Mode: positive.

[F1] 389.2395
  86.096, 100 <C5H12N+>
  173.128, 84 <C8H17N2O2+>
  189.123, 45 <C8H17N2O3+>
  201.123, 37 <C9H17N2O3+>
  89.060, 8 <C4H9O2+>
  87.055, 6 <C3H7N2O+>
  314.208, 6 <C15H28N3O4+>
  133.086, 3
  128.107, 3
  70.065, 3
  60.045, 3
  174.132, 2
  84.081, 2
  72.081, 2
ID: C17H33N4O6+; most likely C17H32N4O6 as [M+H]+. No structure assigned. Likely class: Polypeptides. Elutes at 2.5 min.
Chance of each structure for C17H32N4O6 [M+H]+: CC(C)CC(NC(=O)C(N)CO)C(=O)NC(CC(C)C)C(=O)NCC(=O)O (in silico) (0.12); CCC(C)C(NC(=O)C(N)CO)C(=O)NC(CC(C)C)C(=O)NCC(=O)O (in silico) (0.03); none of these (0.85)

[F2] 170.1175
  97.101, 100 <C7H13+>
  170.118, 85 <precursor>
  125.096, 84 <C8H13O+>
  107.086, 82 <C8H11+>
  83.086, 78 <C6H11+>
  89.071, 68
  124.112, 49 <C8H14N+>
  88.953, 46
  72.045, 46 <C3H6NO+>
  55.055, 43 <C4H7+>
  79.054, 37 <C6H7+>
  142.123, 34 <C8H16NO+>
  135.080, 33 <C9H11O+>
  93.070, 26 <C7H9+>
  67.055, 25 <C5H7+>
  146.982, 23
  110.060, 23 <C6H8NO+>
  138.091, 22 <C8H12NO+>
  109.101, 20 <C8H13+>
  81.070, 20 <C6H9+>
  140.107, 18 <C8H14NO+>
  148.018, 17
  69.034, 16 <C4H5O+>
  57.070, 15 <C4H9+>
  106.963, 10
  86.060, 8 <C4H8NO+>
  97.007, 8
  152.107, 8 <C9H14NO+>
ID: Ion formula C9H16NO2+; adduct and structure open. Elutes at 2.5 min.

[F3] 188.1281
  170.117, 100 <C9H16NO2+>
  138.091, 56 <C8H12NO+>
  125.096, 30 <C8H13O+>
  110.096, 29 <C7H12N+>
  156.102, 25 <C8H14NO2+>
  107.085, 22 <C8H11+>
  97.101, 21 <C7H13+>
  135.080, 17 <C9H11O+>
  142.122, 16 <C8H16NO+>
  83.086, 16 <C6H11+>
  153.091, 14 <C9H13O2+>
  124.112, 11 <C8H14N+>
  110.060, 11 <C6H8NO+>
  140.107, 5 <C8H14NO+>
  79.054, 5 <C6H7+>
  171.121, 5
  55.055, 5 <C4H7+>
  67.055, 4 <C5H7+>
  88.021, 4
  95.085, 3
  88.953, 3
  96.044, 3
  69.070, 3
  93.070, 3
  166.030, 3
  109.101, 3
  81.070, 3
  100.076, 3
ID: Ion formula C9H18NO3+; adduct and structure open. Elutes at 2.5 min.

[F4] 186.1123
  126.091, 100 <C7H12NO+>
  186.112, 34 <precursor>
  84.960, 12
  83.086, 11 <C6H11+>
  55.055, 4 <C4H7+>
  102.970, 3
  162.007, 3
  181.951, 3
  127.095, 3
  163.940, 3
  123.945, 3
  120.981, 3
  55.935, 3
  146.961, 2
  69.034, 2
  90.948, 2
  128.951, 2
  168.102, 2
  105.935, 2
  143.997, 2
  98.096, 1
  153.956, 1
  134.012, 1
  83.049, 1
ID: Ion formula C9H16NO3+; adduct and structure open. This ion alone may not settle the call. Elutes at 2.6 min.

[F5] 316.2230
  157.134, 100 <C8H17N2O+>
  86.096, 85 <C5H12N+>
  185.128, 25 <C9H17N2O2+>
  158.137, 5
  132.102, 4 <C6H14NO2+>
  84.081, 1
  316.227, 1 <precursor>
ID: C15H30N3O4+; most likely C15H29N3O4 as [M+H]+. No structure assigned. Elutes at 2.6 min.
Chance of each structure for C15H29N3O4 [M+H]+: Ala-Ile-Ile, CCC(C)C(NC(=O)C(NC(=O)C(C)N)C(C)CC)C(=O)O (0.08); Ala-Ile-Leu, CCC(C)C(NC(=O)C(C)N)C(=O)NC(CC(C)C)C(=O)O (0.06); Ala-Leu-Ile, CCC(C)C(NC(=O)C(CC(C)C)NC(=O)C(C)N)C(=O)O (0.05); Ala-Leu-Leu, CC(C)CC(NC(=O)C(CC(C)C)NC(=O)C(C)N)C(=O)O (0.03); none of these (0.78)

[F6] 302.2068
  143.118, 100 <C7H15N2O+>
  86.096, 47 <C5H12N+>
  171.113, 18 <C8H15N2O2+>
  75.056, 11 <C2H7N2O+>
  132.102, 10 <C6H14NO2+>
  112.076, 8 <C6H10NO+>
  140.070, 7 <C7H10NO2+>
  266.175, 6
  144.121, 4
  184.133, 3
  101.060, 3
  69.070, 3
  84.081, 2
  100.076, 2
  166.123, 2
ID: C14H28N3O4+; most likely C14H27N3O4 as [M+H]+. No structure assigned. Elutes at 2.6 min.
Chance of each structure for C14H27N3O4 [M+H]+: Gly-Ile-Ile, CCC(C)C(NC(=O)C(NC(=O)CN)C(C)CC)C(=O)O (0.17); Gly-Leu-Ile, CCC(C)C(NC(=O)C(CC(C)C)NC(=O)CN)C(=O)O (0.05); Gly-Ile-Leu, CCC(C)C(NC(=O)CN)C(=O)NC(CC(C)C)C(=O)O (0.04); none of these (0.74)

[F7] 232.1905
  232.191, 100 <precursor>
  214.180, 41 <C12H24NO2+>
  72.081, 36 <C4H10N+>
  112.076, 32 <C6H10NO+>
  84.081, 22 <C5H10N+>
  114.128, 17 <C7H16N+>
  86.096, 16 <C5H12N+>
  196.169, 16 <C12H22NO+>
  55.055, 14 <C4H7+>
  101.060, 7 <C5H9O2+>
  130.086, 6 <C6H12NO2+>
  208.955, 5
  84.960, 4
  97.064, 3 <C6H9O+>
  101.861, 3
  62.004, 3
  142.935, 3
  107.085, 3 <C8H11+>
  100.076, 2 <C5H10NO+>
ID: C12H26NO3+; most likely C12H25NO3 as [M+H]+. No structure assigned. Elutes at 2.6 min.

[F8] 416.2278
  202.107, 100 <C9H16NO4+>
  416.227, 78 <precursor>
  216.123, 69 <C10H18NO4+>
  89.060, 37 <C4H9O2+>
  123.117, 37 <C9H15+>
  86.096, 32 <C5H12N+>
  84.081, 22 <C5H10N+>
  133.086, 13 <C6H13O3+>
  145.050, 11 <C6H9O4+>
  102.091, 9 <C5H12NO+>
  70.065, 9 <C4H8N+>
  116.070, 9 <C5H10NO2+>
  159.065, 8 <C7H11O4+>
  72.081, 8 <C4H10N+>
  183.029, 7 <C8H7O5+>
  177.111, 6 <C8H17O4+>
  297.093, 5
  165.094, 5
  99.044, 5 <C5H7O2+>
  81.069, 5 <C6H9+>
  267.755, 5
  220.149, 5
  70.945, 5
  194.079, 5
  188.001, 5
  78.940, 4
ID: C20H34NO8+; most likely C20H33NO8 as [M+H]+. No structure assigned. Elutes at 2.6 min.

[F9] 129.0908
  83.086, 100 <C6H11+>
  55.055, 52 <C4H7+>
  69.070, 41 <C5H9+>
  111.080, 9 <C7H11O+>
  97.008, 8
  129.091, 5 <precursor>
  86.006, 4
  55.018, 4
  88.953, 3
  84.089, 3
  84.081, 3
  87.080, 3
  111.968, 2
  93.070, 2
  120.023, 2
  106.963, 2
  67.055, 1
  82.065, 1
ID: C7H13O2+; most likely C7H12O2 as [M+H]+. No structure assigned. Elutes at 2.6 min.
Chance of each structure for C7H12O2 [M+H]+: CCC1CCCC(=O)O1 (0.04); 4-butan-2-yloxetan-2-one, CCC(C)C1CC(=O)O1 (0.04); CC1CCC(=O)OC1C (0.04); none of these (0.88)

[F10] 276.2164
  276.216, 100 <precursor>
  258.206, 53 <C14H28NO3+>
  174.112, 17 <C8H16NO3+>
  81.070, 11 <C6H9+>
  141.127, 11 <C9H17O+>
  101.060, 11 <C5H9O2+>
  231.054, 10
  100.076, 9 <C5H10NO+>
  123.117, 7 <C9H15+>
  158.154, 6 <C9H20NO+>
  240.196, 4 <C14H26NO2+>
  118.086, 4 <C5H12NO2+>
  67.054, 3 <C5H7+>
  249.064, 3
  71.049, 3 <C4H7O+>
  95.085, 3 <C7H11+>
  55.055, 3 <C4H7+>
  84.081, 3 <C5H10N+>
  259.208, 2
  138.092, 2
  69.070, 2
  228.197, 2
  67.924, 2
  128.143, 2
  253.881, 2
  219.168, 1
  120.920, 1
  56.065, 1
ID: C14H30NO4+; most likely C14H29NO4 as [M+H]+. No structure assigned. Elutes at 2.6 min.

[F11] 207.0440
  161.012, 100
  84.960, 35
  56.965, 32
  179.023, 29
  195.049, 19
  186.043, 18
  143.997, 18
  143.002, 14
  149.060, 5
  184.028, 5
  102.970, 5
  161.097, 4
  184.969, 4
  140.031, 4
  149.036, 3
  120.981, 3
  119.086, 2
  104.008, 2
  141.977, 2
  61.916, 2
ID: No confident match or formula. Elutes at 2.7 min.

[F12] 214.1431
  126.091, 100 <C7H12NO+>
  83.086, 38 <C6H11+>
  196.133, 17 <C11H18NO2+>
  55.055, 13 <C4H7+>
  214.144, 11 <precursor>
  86.060, 3
  88.076, 3
  176.938, 3
  149.941, 3
  70.065, 2
  127.095, 2
  76.875, 1
ID: Ion formula C11H20NO3+; adduct and structure open. Elutes at 2.7 min.

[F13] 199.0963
  153.091, 100 <C9H13O2+>
  107.085, 82 <C8H11+>
  111.044, 66 <C6H7O2+>
  128.951, 53
  146.961, 48
  97.028, 26 <C5H5O2+>
  129.055, 24 <C6H9O3+>
  74.097, 24
  125.002, 23
  181.086, 21 <C10H13O3+>
  135.946, 19
  125.096, 18 <C8H13O+>
  153.956, 18
  158.961, 17
  135.080, 15 <C9H11O+>
  83.049, 15 <C5H7O+>
  55.935, 11
  176.013, 11
  79.054, 10 <C6H7+>
  125.961, 8
  100.076, 8
  106.992, 8
  88.968, 7
  81.070, 7 <C6H9+>
  158.003, 7
  93.070, 7 <C7H9+>
  67.055, 7 <C5H7+>
  55.055, 6 <C4H7+>
ID: Ion formula C10H15O4+; adduct and structure open. Elutes at 2.7 min.

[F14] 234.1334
  181.086, 100 <C10H13O3+>
  199.096, 67 <C10H15O4+>
  111.044, 35 <C6H7O2+>
  153.091, 35 <C9H13O2+>
  107.085, 24 <C8H11+>
  129.055, 24 <C6H9O3+>
  109.101, 22 <C8H13+>
  147.065, 14 <C6H11O4+>
  101.060, 13 <C5H9O2+>
  210.951, 13
  84.960, 7
  125.096, 6 <C8H13O+>
  71.049, 5 <C4H7O+>
  175.096, 5 <C8H15O4+>
  129.091, 5 <C7H13O2+>
  182.089, 5
  155.106, 5 <C9H15O2+>
  135.082, 4
  200.100, 4
  107.049, 3
  83.086, 3
  193.130, 3
  107.855, 3
  157.086, 3
  102.970, 2
  91.883, 2
  70.987, 2
ID: C10H20NO5+; most likely C10H16O5 as [M+NH4]+. No structure assigned. Elutes at 2.7 min.

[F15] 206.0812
  160.076, 100 <C10H10NO+>
  188.071, 92 <C11H10NO2+>
  118.065, 68 <C8H8N+>
  206.082, 53 <precursor>
  146.060, 49 <C9H8NO+>
  130.065, 43 <C9H8N+ indolylmethyl (quinolinium)>
  116.053, 14
  132.081, 11 <C9H10N+>
  170.060, 10 <C11H8NO+>
  141.978, 10
  128.951, 9
  147.080, 9
  176.972, 8
  55.935, 6
ID: Neutral formula C11H11NO3 ([M+H]+); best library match Indolelactic acid, SMILES O=C(O)C(O)Cc1c[nH]c2ccccc12. Regioisomers cannot be ruled out by MS2. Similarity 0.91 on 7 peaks. Elutes at 2.8 min.

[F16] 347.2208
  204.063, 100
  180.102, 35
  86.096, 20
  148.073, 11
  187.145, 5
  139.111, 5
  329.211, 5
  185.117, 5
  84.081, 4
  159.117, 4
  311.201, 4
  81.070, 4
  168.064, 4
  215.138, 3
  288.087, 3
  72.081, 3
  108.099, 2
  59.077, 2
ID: Unknown. Elutes at 2.8 min.

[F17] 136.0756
  136.076, 100 <precursor>
  91.054, 30 <C7H7+>
  93.070, 7 <C7H9+>
  118.852, 4
  75.893, 4
  67.055, 3 <C5H7+>
  51.907, 3
ID: Ion formula C8H10NO+; adduct and structure open. Elutes at 2.8 min.

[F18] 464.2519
  464.252, 100 <precursor>
  140.068, 12 <C5H11NNaO2+>
  208.133, 9 <C12H18NO2+>
  86.097, 5 <C5H12N+>
  70.065, 3 <C4H8N+>
  166.086, 3 <C9H12NO2+>
  84.081, 2 <C5H10N+>
  72.081, 2 <C4H10N+>
  102.864, 2
  66.019, 2
ID: C25H35N3NaO4+; most likely C25H35N3O4 as [M+Na]+. No structure assigned. Likely class: Phenols. This ion alone may not settle the call. Elutes at 2.8 min.

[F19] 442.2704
  206.118, 100 <C12H16NO2+>
  442.270, 81 <precursor>
  72.081, 46 <C4H10N+>
  86.097, 28 <C5H12N+>
  107.049, 18 <C7H7O+>
  70.065, 15 <C4H8N+>
  277.190, 14
  230.113, 9 <C9H16N3O4+>
  205.134, 8 <C12H17N2O+>
  220.133, 7 <C13H18NO2+>
  84.081, 6 <C5H10N+>
  276.208, 6 <C16H26N3O+>
  294.215, 5
  316.156, 4
  129.102, 4 <C6H13N2O+>
  267.859, 4
  319.153, 4
  203.120, 4
ID: C25H36N3O4+; most likely C25H35N3O4 as [M+H]+. No structure assigned. Likely class: Phenols. Elutes at 2.8 min.
Chance of each structure for C25H35N3O4 [M+H]+: NCCCCN(CCCNC(=O)CCc1ccc(O)cc1)C(=O)CCc1ccc(O)cc1 (in silico) (0.17); O=C(CCc1ccc(O)cc1)NCCCCNCCCNC(=O)CCc1ccc(O)cc1 (in silico) (0.03); none of these (0.80)

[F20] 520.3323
  89.060, 100 <C4H9O2+>
  133.086, 65 <C6H13O3+>
  177.112, 21 <C8H17O4+>
  87.044, 8 <C4H7O2+>
  503.305, 7 <C22H47O12+>
  140.068, 3
  107.070, 2
  70.065, 2
  221.139, 2 <C10H21O5+>
  84.081, 2
  447.350, 1
  86.097, 1
  131.070, 1 <C6H11O3+>
  134.089, 1
ID: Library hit: undecaethylene glycol; C22H46O12; [M+NH4]+; OCCOCCOCCOCCOCCOCCOCCOCCOCCOCCOCCO. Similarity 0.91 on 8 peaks. Elutes at 2.9 min.

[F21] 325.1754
  126.091, 100 <C7H12NO+>
  83.086, 28 <C6H11+>
  182.081, 11 <C9H12NO3+>
  55.055, 9 <C4H7+>
  165.055, 7 <C9H9O3+>
  164.071, 7 <C9H10NO2+>
  136.076, 6 <C8H10NO+>
  200.092, 5 <C9H14NO4+>
  183.065, 5 <C9H11O4+>
  127.095, 3
  137.060, 3
  308.148, 3
  325.176, 1 <precursor>
  84.089, 1
ID: Ion formula probably C16H25N2O5+. Elutes at 2.9 min.

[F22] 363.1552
  194.081, 100 <C10H12NO3+>
  166.086, 46 <C9H12NO2+>
  152.071, 46 <C8H10NO2+>
  363.155, 14 <precursor>
  303.133, 12 <C16H19N2O4+>
  345.143, 11 <C18H21N2O5+>
  275.139, 10 <C15H19N2O3+>
  195.084, 7
  317.150, 5 <C17H21N2O4+>
  136.075, 4 <C8H10NO+>
  335.160, 2
  153.074, 2
  182.081, 2
  167.089, 2
  108.081, 2
  196.098, 2
  285.122, 1
  170.081, 1
  86.097, 1
  120.081, 1
  122.097, 1
  168.065, 1
  269.154, 1
  134.060, 1
  257.129, 1
  299.200, 1
  93.070, 1
  346.145, 1
ID: Ion formula probably C18H23N2O6+. Elutes at 2.9 min.

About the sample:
Species: Rattus norvegicus
Acquired on: maXis
Study design: Fecal metabolomics of male F344 rats fed a control diet or a prebiotic Test diet, sampled at postnatal days 70 and 91. Some rats were exposed to inescapable tail shock stress before the second sampling. The study asks whether diet and stress change the fecal metabolome.
Preparation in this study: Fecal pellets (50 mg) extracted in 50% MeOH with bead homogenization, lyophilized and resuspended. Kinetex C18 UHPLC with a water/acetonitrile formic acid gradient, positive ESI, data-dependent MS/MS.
Material: feces
Method: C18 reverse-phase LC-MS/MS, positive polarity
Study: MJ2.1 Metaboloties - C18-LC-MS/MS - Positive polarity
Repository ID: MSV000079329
